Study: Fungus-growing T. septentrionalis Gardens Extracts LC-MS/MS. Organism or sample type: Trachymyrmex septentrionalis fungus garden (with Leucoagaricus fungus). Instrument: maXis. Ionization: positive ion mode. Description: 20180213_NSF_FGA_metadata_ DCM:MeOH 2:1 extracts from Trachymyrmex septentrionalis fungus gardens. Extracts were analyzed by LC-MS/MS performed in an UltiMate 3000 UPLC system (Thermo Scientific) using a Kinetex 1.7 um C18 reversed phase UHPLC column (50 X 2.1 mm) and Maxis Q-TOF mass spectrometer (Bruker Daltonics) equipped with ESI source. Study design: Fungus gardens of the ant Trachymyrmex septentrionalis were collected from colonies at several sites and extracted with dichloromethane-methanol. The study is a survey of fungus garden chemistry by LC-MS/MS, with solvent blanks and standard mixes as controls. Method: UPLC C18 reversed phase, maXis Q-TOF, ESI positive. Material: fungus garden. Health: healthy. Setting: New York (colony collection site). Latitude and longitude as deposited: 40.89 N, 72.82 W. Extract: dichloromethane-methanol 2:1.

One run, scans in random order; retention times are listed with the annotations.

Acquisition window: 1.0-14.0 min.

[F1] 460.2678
strong (>30%): 119.0861 [C9H11+] 135.0817 [C9H11O+]
medium (5-30%): 119.1253 120.0921 227.1824 189.1671 287.1946 107.0854 [C8H11+] 185.0092 [C7H5O6+] 282.1447 133.0617 423.3266 359.1430 136.0837
[F2] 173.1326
strong (>30%): 131.0852 [C10H11+]
medium (5-30%): 116.0635 129.0759 117.0695 [C9H9+] 132.0918 143.0871 128.0612
[F3] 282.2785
strong (>30%): 200.2013 [C12H26NO+]
medium (5-30%): 159.1148 264.2425 222.0814 119.0851 [C9H11+] 200.9604 127.1123 [C8H15O+] 201.2012 267.0192 215.1074 282.2776 [C18H36NO+ precursor]
weak (<5%): 147.1187
[F4] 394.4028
strong (>30%): 312.3256 [C20H42NO+]
medium (5-30%): 313.3291 394.4038 [C26H52NO+ precursor]
[F5] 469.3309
strong (>30%): 133.1015 [C10H13+] 119.0853 [C9H11+] 147.1170 [C11H15+] 185.1317 [C14H17+] 159.1165 [C12H15+] 213.1646 [C16H21+] 249.1478 [C15H21O3+] 199.1469 [C15H19+] 219.1753 [C15H23O+] 187.1450 231.1743 [C16H23O+] 201.1650 [C15H21+] 173.1349 107.0847 [C8H11+]
[F6] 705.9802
strong (>30%): 644.0092 [C19H22FKO19S+•]
medium (5-30%): 645.0304 214.9184 539.9622 248.8956 [CH3FKO7S2+] 685.9706 [C19H21KNO20S2+] 418.7835 622.0303 [C19H21KNO20+] 705.9731 [C19H22FKNO20S2+ precursor] 179.0112 679.9687 [C17H20FKNO20S2+] 335.9295 656.2397 691.9353
[F7] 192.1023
strong (>30%): 192.1021 [C11H14NO2+ precursor]
medium (5-30%): 150.0906 [C9H12NO+] 149.0827 [C9H11NO+•] 134.0605 [C8H8NO+] 107.0705 108.0796 [C7H10N+] 174.0913 [C11H12NO+]
weak (<5%): 122.0593 [C7H8NO+] 181.0741 106.0653 [C7H8N+] 132.0801 [C9H10N+] 106.1014 172.0685 118.0435
[F8] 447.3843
strong (>30%): 393.3505 [C29H45+] 173.1326 [C13H17+] 157.1007 [C12H13+] 171.1162 [C13H15+]
medium (5-30%): 187.1474 [C14H19+] 253.1904 394.3588 [C29H46+•] 411.3585 145.1009 [C11H13+] 135.1153 123.1162 [C9H15+] 149.1321 [C11H17+] 172.1216 271.2094
[F9] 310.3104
strong (>30%): 228.2321 [C14H30NO+]
medium (5-30%): 229.2351 310.3105 [C20H40NO+ precursor]
weak (<5%): 102.0906 [C5H12NO+]
[F10] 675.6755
strong (>30%): 338.3416 [C22H44NO+]
medium (5-30%): 256.2641 [C16H34NO+] 339.3446 673.4981 257.2656
[F11] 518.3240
strong (>30%): 184.0746
medium (5-30%): 518.3271 [C26H49NO7P+ precursor] 104.1084 [C5H14NO+] 185.0703 500.3171 [C26H47NO6P+] 324.2238 189.1600 359.1855 223.0716 [C8H16O5P+] 225.0954 335.2540 266.0490 236.8883 241.1359
[F12] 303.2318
strong (>30%): 121.1003 [C9H13+] 135.1165 [C10H15+] 123.1206 201.1637 [C15H21+] 159.1151 109.1010 [C8H13+] 257.2295 147.1172 [C11H15+] 258.2343 [C19H30+•] 145.1010 [C11H13+] 202.1708 [C15H22+•] 149.1262
medium (5-30%): 173.1323 [C13H17+] 175.1536
[F13] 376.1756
strong (>30%): 149.0600 [C9H9O2+]
medium (5-30%): 105.0342 [C7H5O+ benzoyl] 150.0643
weak (<5%): 151.0698
[F14] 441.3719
strong (>30%): 441.3727 [C30H49O2+ precursor]
medium (5-30%): 287.2392 [C20H31O+] 233.1910 [C16H25O+] 149.0967 [C10H13O+] 135.1162 [C10H15+]
weak (<5%): 191.1782 [C14H23+] 189.1644 [C14H21+] 149.1324 [C11H17+] 177.1637 [C13H21+] 175.1500 235.1702 [C15H23O2+] 423.3654 [C30H47O+] 288.2443 215.1790 [C16H23+]
[F15] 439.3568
strong (>30%): 439.3557 [C30H47O2+ precursor]
medium (5-30%): 233.1894 [C16H25O+] 287.2361 [C20H31O+] 233.1539 [C15H21O2+] 149.0972 [C10H13O+] 207.1730 [C14H23O+] 177.1305 191.1784 [C14H23+] 301.2180 [C20H29O2+] 205.1586 [C14H21O+]
weak (<5%): 121.1010 [C9H13+] 95.0856 [C7H11+] 421.3454 [C30H45O+] 133.0997
[F16] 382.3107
strong (>30%): 382.3113 [C26H40NO+ precursor] 300.2326 [C20H30NO+]
medium (5-30%): 159.1166 [C12H15+] 301.2372 173.1331 [C13H17+] 133.1002 [C10H13+] 255.2137
weak (<5%): 117.0692 [C9H9+] 185.1327 [C14H17+] 143.0844 199.1488 [C15H19+] 174.1365 223.1479 [C17H19+] 213.1685
[F17] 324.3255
strong (>30%): 242.2476 [C15H32NO+]
medium (5-30%): 324.3224 243.2509
weak (<5%): 243.2185
[F18] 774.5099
strong (>30%): 774.5083 [C44H73NO8P+ precursor]
medium (5-30%): 184.0744 714.4847 [C42H69NO6P+] 334.1723 715.5076 [C43H72O6P+] 335.1706 563.3832 [C33H56O5P+] 602.3716 772.4997 175.1356 [C12H17N+•] 654.4752 505.3355 [C33H45O4+] 655.4733 324.1879
[F19] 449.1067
strong (>30%): 287.0573 [C15H11O6+]
medium (5-30%): 288.0607 303.0497 [C15H11O7+] 236.1521 140.9957 100.0484 273.1371 315.1354 360.1063 446.0217 213.0431 284.9952 284.9159 219.1340

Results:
F1 (460.2678): Composition C26H38NO6+; not identified further. Confidence 0.97. Eluted at 5.4 min.
F2 (173.1326): Composition C13H17+; not identified further. Confidence 1.00. Eluted at 6.7 min.
Chance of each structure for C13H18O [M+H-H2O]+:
  4-(4-propan-2-ylphenyl)but-3-en-2-ol, CC(O)C=Cc1ccc(C(C)C)cc1 0.06
  2-(5,6,7,8-tetrahydronaphthalen-2-yl)propan-2-ol, CC(C)(O)c1ccc2c(c1)CCCC2 0.05
  not listed 0.89
F3 (282.2785): C18H36NO+; most likely C18H35NO as [M+H]+. No structure assigned. Confidence 0.92. Eluted at 7.2 min.
F4 (394.4028): C26H52NO+; most likely C26H51NO as [M+H]+. No structure assigned. Eluted at 9.3 min.
Chance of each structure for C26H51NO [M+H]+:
  CCCCCCCCCCCCCCCCCCCC(=O)NC1CCCCC1 (in silico) 0.17
  not listed 0.83
F5 (469.3309): Composition C30H45O4+; not identified further. Eluted at 4.6 min.
F6 (705.9802): Level 4: C19H22FNO20S2 | [M+K]+. Eluted at 12.7 min.
F7 (192.1023): Composition C11H14NO2+; not identified further. Confidence 1.00. Eluted at 2.4 min.
F8 (447.3843): C29H51O3+; most likely C29H50O3 as [M+H]+. No structure assigned. Class: Steroids and steroid derivatives. Eluted at 9.6 min.
F9 (310.3104): C20H40NO+; most likely C20H39NO as [M+H]+. No structure assigned. Eluted at 7.8 min.
Chance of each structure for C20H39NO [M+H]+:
  N-cyclohexyltetradecanamide, CCCCCCCCCCCCCC(=O)NC1CCCCC1 0.46
  not listed 0.54
F10 (675.6755): Composition C44H87N2O2+; not identified further. Confidence 0.96. Eluted at 8.3 min.
F11 (518.3240): lysophosphatidylcholine; LPC 18:3; C26H48NO7P; [M+H]+. Eluted at 5.6 min.
F12 (303.2318): Composition C20H31O2+; not identified further. Confidence 1.00. Eluted at 7.1 min.
F13 (376.1756): [M+NH4]+ of C20H22O6: Triethylene glycol dibenzoate, O=C(OCCOCCOCCOC(=O)c1ccccc1)c1ccccc1. Class: Benzene and substituted derivatives. Confidence 0.96. Eluted at 5.6 min.
Chance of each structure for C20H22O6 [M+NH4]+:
  Triethylene glycol dibenzoate, O=C(OCCOCCOCCOC(=O)c1ccccc1)c1ccccc1 0.96
  not listed 0.04
F14 (441.3719): Level 3: C30H48O2 | [M+H]+ | 11-oxo-alpha-amyrin or isomer | CC1CCC2(C)CCC3(C)C(=CC(=O)C4C5(C)CCC(O)C(C)(C)C5CCC43C)C2C1C. Eluted at 8.2 min.
F15 (439.3568): C30H47O2+; most likely C30H46O2 as [M+H]+. No structure assigned. Confidence 0.93. Eluted at 8.4 min.
F16 (382.3107): C26H40NO+; most likely C26H39NO as [M+H]+. No structure assigned. Class: Prenol lipids. Confidence 0.97. Eluted at 7.6 min.
Chance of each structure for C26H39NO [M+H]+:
  CC(C)c1ccc2c(c1)CCC1C(C)(C(=O)NC3CCCCC3)CCCC21C 0.48
  C=C1CC23CCC4C(C)(C(=O)NC5CCCCC5)CCCC4(C)C2=CCC1C3 0.12
  not listed 0.40
F17 (324.3255): C21H42NO+; most likely C21H41NO as [M+H]+. No structure assigned. Confidence 0.99. Eluted at 8.0 min.
Chance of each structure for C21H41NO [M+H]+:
  CCCCCCCCCCCCCCC(=O)NC1CCCCC1 (in silico) 0.23
  not listed 0.77
F18 (774.5099): Lipid: PC 36:8 (C44H72NO8P, [M+H]+). Eluted at 8.8 min.
F19 (449.1067): Composition C21H21O11+; not identified further. Confidence 1.00. Eluted at 3.4 min.
